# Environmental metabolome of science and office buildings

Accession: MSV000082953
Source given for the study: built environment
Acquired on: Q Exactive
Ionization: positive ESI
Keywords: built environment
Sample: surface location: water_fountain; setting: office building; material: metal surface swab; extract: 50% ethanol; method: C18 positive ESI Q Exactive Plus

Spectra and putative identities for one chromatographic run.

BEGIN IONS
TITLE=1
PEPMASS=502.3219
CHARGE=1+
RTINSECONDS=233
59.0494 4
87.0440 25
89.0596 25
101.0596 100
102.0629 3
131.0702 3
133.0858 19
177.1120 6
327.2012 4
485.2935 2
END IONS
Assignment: C22H48NO11+; most likely C22H44O11 as [M+NH4]+. No structure assigned.
Ranked candidates for C22H44O11 [M+NH4]+: CCOC(=O)CCOCCOCCOCCOCCOCCOCCOCCOCCOC (0.09); COCCOCCOCCOCCOCCOCCOCCOCCOCCCC(=O)OC (in silico) (0.03); not listed (0.88)

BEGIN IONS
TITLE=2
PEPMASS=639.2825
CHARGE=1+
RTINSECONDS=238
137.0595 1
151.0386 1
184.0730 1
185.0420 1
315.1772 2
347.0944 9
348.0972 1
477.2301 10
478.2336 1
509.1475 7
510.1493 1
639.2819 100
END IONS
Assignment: C26H48NaO16+; most likely C26H48O16 as [M+Na]+. No structure assigned.

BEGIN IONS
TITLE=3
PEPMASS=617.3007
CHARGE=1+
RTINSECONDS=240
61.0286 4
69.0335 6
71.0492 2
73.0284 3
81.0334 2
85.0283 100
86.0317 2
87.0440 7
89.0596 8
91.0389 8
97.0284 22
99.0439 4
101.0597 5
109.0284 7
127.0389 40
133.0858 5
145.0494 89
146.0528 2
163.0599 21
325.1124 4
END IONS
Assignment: Fragments: 145.0494 C6H9O4+, 127.0389 C6H7O3+, 97.0284 C5H5O2+, 85.0283 C4H5O2+. Composition C26H49O16+; not identified further.

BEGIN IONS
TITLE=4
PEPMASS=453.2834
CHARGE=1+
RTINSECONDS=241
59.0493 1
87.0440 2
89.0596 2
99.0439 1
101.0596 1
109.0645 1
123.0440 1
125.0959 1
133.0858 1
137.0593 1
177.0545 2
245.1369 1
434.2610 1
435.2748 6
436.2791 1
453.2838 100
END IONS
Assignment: The ion is best explained as C25H41O7+.

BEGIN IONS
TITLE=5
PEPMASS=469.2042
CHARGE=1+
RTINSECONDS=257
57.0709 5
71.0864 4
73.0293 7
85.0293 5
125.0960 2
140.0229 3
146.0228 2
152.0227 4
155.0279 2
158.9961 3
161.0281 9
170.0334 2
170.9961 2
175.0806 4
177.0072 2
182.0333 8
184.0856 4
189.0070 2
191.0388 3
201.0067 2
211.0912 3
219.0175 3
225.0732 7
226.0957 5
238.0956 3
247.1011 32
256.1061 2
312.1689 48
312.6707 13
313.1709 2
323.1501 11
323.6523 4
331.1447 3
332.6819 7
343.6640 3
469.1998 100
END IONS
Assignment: Not annotated.

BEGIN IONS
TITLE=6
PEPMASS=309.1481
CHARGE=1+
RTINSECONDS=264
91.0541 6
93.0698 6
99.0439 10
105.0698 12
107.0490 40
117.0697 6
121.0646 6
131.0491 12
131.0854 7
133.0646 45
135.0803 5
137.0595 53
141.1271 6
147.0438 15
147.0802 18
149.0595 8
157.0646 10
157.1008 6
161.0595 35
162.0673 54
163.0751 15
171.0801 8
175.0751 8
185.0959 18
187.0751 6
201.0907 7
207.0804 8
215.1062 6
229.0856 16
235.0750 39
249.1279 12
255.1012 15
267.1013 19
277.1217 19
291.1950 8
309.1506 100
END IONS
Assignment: No confident match or formula.

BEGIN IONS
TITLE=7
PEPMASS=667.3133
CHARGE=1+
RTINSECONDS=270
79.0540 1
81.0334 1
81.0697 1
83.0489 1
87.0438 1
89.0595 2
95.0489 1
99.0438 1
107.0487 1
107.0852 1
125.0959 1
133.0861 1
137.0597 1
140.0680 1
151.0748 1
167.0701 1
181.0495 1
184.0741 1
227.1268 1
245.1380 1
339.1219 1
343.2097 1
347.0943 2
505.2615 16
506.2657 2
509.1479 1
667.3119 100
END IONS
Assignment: Fragments: 505.2615 C22H42NaO11+, 347.0943 C12H20NaO10+. C28H52NaO16+; most likely C28H52O16 as [M+Na]+. No structure assigned.

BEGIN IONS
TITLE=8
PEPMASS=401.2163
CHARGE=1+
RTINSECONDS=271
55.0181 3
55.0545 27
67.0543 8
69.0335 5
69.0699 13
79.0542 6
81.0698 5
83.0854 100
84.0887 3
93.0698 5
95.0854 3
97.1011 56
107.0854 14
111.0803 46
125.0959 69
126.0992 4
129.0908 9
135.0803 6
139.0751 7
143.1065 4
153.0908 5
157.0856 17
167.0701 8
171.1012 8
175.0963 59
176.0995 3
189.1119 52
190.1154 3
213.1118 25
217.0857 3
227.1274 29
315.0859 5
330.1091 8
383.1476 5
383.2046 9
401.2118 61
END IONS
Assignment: Unknown.

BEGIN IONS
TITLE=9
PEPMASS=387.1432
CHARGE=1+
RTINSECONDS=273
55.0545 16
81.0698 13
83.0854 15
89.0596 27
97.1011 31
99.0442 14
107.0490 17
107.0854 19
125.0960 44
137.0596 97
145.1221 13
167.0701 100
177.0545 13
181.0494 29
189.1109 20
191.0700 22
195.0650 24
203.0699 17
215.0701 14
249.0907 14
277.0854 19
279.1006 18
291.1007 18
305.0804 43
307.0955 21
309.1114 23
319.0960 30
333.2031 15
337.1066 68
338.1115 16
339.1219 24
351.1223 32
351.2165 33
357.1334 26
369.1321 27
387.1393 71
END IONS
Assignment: Not annotated.

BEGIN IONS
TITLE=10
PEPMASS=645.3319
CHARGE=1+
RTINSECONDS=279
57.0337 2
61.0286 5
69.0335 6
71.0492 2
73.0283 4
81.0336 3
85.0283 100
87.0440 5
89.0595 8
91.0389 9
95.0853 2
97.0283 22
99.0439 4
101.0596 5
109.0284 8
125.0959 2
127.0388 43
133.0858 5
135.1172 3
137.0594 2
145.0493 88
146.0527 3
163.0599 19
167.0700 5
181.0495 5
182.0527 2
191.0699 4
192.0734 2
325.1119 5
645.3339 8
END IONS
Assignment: Composition C28H53O16+; not identified further. This ion alone may not settle the call.

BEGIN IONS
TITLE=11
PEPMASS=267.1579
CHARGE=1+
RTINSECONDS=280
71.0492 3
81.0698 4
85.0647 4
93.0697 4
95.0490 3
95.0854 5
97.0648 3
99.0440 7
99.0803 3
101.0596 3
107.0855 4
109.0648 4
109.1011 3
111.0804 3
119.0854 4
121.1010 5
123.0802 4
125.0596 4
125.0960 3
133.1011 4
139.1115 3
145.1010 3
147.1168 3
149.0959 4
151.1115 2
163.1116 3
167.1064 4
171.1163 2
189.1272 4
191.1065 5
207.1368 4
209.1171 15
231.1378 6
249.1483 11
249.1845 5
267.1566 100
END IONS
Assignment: Unknown.

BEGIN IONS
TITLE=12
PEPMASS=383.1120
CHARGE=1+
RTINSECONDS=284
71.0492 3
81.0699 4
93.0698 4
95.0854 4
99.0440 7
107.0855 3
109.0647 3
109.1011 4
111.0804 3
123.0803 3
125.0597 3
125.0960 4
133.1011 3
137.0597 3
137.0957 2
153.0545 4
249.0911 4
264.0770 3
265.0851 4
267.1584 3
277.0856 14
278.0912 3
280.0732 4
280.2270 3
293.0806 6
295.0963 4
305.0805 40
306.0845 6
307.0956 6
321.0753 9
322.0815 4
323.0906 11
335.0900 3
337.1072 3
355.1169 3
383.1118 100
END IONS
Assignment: Composition C21H19O7+; not identified further.

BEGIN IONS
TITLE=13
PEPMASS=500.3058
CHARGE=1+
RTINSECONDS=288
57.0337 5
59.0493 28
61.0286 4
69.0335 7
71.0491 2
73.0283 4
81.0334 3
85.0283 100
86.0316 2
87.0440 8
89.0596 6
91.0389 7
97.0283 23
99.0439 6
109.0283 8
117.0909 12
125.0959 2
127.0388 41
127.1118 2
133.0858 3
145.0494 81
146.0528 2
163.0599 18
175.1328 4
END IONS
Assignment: C22H46NO11+; most likely C22H42O11 as [M+NH4]+. No structure assigned. Class: Fatty Acyls.
Ranked candidates for C22H42O11 [M+NH4]+: decyl beta-maltopyranoside, CCCCCCCCCCOC1OC(CO)C(OC2OC(CO)C(O)C(O)C2O)C(O)C1O (0.09); CCCCCCCCCCOC1OC(CO)C(O)C(O)C1OC1OC(CO)C(O)C(O)C1O (0.07); not listed (0.84)

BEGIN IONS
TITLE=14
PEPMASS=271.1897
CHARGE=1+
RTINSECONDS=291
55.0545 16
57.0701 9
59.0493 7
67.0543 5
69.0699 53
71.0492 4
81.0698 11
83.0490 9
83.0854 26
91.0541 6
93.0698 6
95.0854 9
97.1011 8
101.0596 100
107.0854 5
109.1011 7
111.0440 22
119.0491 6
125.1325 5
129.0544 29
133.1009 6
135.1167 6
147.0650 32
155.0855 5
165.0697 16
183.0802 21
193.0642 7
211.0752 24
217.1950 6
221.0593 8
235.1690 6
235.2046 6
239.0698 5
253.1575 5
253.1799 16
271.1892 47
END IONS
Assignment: Fragment formulas: 147.0650 C6H11O4+, 129.0544 C6H9O3+, 101.0596 C5H9O2+, 69.0699 C5H9+. Composition C15H27O4+; not identified further.
Ranked candidates for C15H26O4 [M+H]+: 6-[(Z)-non-3-enoxy]-6-oxohexanoic acid, CCCCCC=CCCOC(=O)CCCCC(=O)O (0.23); 1,8-dioxacycloheptadecane-2,7-dione, O=C1CCCCC(=O)OCCCCCCCCCO1 (0.07); not listed (0.70)

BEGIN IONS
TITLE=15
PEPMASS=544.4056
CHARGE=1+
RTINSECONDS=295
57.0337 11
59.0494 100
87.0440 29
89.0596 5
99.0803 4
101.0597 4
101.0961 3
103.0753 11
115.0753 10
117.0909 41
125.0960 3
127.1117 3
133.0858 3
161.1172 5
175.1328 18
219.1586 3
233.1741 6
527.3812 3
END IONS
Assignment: Assigned ions: 117.0909 C6H13O2+, 59.0494 C3H7O+. C26H58NO10+; most likely C26H54O10 as [M+NH4]+. No structure assigned. Class: Organooxygen compounds.

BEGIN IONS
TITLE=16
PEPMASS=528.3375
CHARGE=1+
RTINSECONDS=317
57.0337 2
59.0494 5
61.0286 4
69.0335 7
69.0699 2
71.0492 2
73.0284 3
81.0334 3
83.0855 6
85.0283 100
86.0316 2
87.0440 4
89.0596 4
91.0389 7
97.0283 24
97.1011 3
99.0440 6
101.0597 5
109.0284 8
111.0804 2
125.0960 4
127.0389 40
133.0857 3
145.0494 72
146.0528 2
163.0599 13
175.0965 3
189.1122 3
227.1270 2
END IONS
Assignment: Level 2: C24H46O11 | [M+NH4]+ | CCCCCCCCCCCCOC1OC(CO)C(OC2OC(CO)C(O)C(O)C2O)C(O)C1O Branching and double-bond position are not determined by this spectrum.

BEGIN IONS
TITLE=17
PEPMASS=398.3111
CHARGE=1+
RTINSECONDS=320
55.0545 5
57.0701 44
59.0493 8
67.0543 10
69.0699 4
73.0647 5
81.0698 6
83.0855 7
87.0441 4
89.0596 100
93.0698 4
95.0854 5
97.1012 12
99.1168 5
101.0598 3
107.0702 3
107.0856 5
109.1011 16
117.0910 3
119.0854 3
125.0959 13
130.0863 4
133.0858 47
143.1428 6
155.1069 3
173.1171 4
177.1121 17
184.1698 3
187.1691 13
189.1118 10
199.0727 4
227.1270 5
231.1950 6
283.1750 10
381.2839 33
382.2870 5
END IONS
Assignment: Main product ions: 381.2839 C19H41O7+, 89.0596 C4H9O2+, 57.0701 C4H9+. C19H44NO7+; most likely C19H40O7 as [M+NH4]+. No structure assigned. Class: Organooxygen compounds.
Ranked candidates for C19H40O7 [M+NH4]+: CCCCCCCOCCOCCOCCOCCOCCOCCO (0.26); not listed (0.74)

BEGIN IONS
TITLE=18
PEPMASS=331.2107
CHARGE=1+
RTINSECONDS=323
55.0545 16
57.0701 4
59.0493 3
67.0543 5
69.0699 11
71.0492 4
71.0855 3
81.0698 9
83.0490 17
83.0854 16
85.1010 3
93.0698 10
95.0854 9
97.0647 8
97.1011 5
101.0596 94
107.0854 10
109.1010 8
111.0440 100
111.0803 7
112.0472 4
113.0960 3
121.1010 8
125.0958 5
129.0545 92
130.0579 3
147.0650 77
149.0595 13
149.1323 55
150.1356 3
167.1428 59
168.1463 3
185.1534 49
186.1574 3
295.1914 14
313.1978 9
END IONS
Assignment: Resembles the [M+H]+ spectrum of 3-hydroxyundecanoyl glutamic acid (CCCCCCCCC(O)CC(=O)NC(CCC(=O)O)C(=O)O, m/z 332.2068); the precursor differs by +CH -N. (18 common, 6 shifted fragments) Formula C17H30O6, [M+H]+. Treat the relationship as a lead only.
